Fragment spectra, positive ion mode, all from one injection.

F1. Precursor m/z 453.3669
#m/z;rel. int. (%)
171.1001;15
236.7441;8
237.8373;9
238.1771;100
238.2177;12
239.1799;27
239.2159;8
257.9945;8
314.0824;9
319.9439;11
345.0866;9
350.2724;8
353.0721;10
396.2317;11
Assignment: Composition C24H50N2NaO4+; not identified further. This ion alone may not settle the call. RT = 4.7 min.
Fragment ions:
- m/z 238.1771 C12H25NNaO2+
- m/z 238.2177 C15H28NO+

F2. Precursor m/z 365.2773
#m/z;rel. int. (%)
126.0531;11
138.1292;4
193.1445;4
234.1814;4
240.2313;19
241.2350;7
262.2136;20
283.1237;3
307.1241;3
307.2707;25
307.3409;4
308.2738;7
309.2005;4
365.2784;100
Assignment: [M+Na]+ of C19H38N2O3: Lauramidopropyl betaine, CCCCCCCCCCCC(=O)NCCC[N+](C)(C)CC(=O)[O-], or an isomer much like it. RT = 4.9 min.
Ranked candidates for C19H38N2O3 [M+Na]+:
- 1.00 Lauramidopropyl betaine, CCCCCCCCCCCC(=O)NCCC[N+](C)(C)CC(=O)[O-]
- 0.00 not listed
Fragment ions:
- m/z 126.0531 C4H9NNaO2+
- m/z 234.1814 C13H25NNaO+
- m/z 240.2313 C15H30NO+
- m/z 262.2136 C15H29NNaO+
- m/z 307.2707 C17H36N2NaO+
- m/z 365.2784 C19H38N2NaO3+ precursor

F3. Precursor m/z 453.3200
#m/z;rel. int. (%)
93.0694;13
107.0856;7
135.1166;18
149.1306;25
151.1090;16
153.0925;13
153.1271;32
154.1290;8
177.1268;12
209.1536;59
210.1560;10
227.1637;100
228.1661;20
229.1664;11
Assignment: Composition C26H45O6+; not identified further. RT = 5.4 min.
Fragment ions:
- m/z 93.0694 C7H9+
- m/z 107.0856 C8H11+
- m/z 135.1166 C10H15+
- m/z 153.1271 C10H17O+
- m/z 177.1268 C12H17O+
- m/z 209.1536 C13H21O2+
- m/z 227.1637 C13H23O3+

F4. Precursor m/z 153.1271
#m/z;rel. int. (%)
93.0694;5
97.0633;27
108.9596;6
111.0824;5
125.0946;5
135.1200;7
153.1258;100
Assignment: Composition C10H17O+; not identified further. May be an in-source fragment. RT = 5.4 min.
Fragment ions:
- m/z 93.0694 C7H9+
- m/z 97.0633 C6H9O+
- m/z 125.0946 C8H13O+
- m/z 153.1258 C10H17O+ precursor

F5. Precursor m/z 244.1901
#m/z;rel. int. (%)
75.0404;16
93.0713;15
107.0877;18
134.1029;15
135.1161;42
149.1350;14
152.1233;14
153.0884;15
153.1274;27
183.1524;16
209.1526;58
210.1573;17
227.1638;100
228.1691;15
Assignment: Composition C13H26NO3+; not identified further. RT = 5.4 min.
Fragment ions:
- m/z 135.1161 C10H15+
- m/z 153.1274 C10H17O+
- m/z 209.1526 C13H21O2+
- m/z 227.1638 C13H23O3+

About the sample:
Source given for the study: Homo sapiens
Acquired on: maXis
Study design: Personal beauty products brought in by volunteers were analysed by LC-MS/MS to catalogue ingredients that later appear on skin. The products were sampled before the study (T0) and when volunteers returned to their normal routine (weeks 7-9). Each run is one product from one volunteer.
Preparation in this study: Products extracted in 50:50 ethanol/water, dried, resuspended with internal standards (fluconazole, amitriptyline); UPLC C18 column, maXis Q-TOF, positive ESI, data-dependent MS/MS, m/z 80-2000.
This injection: material: personal beauty product; method: UPLC-Q-TOF maXis positive mode
Title: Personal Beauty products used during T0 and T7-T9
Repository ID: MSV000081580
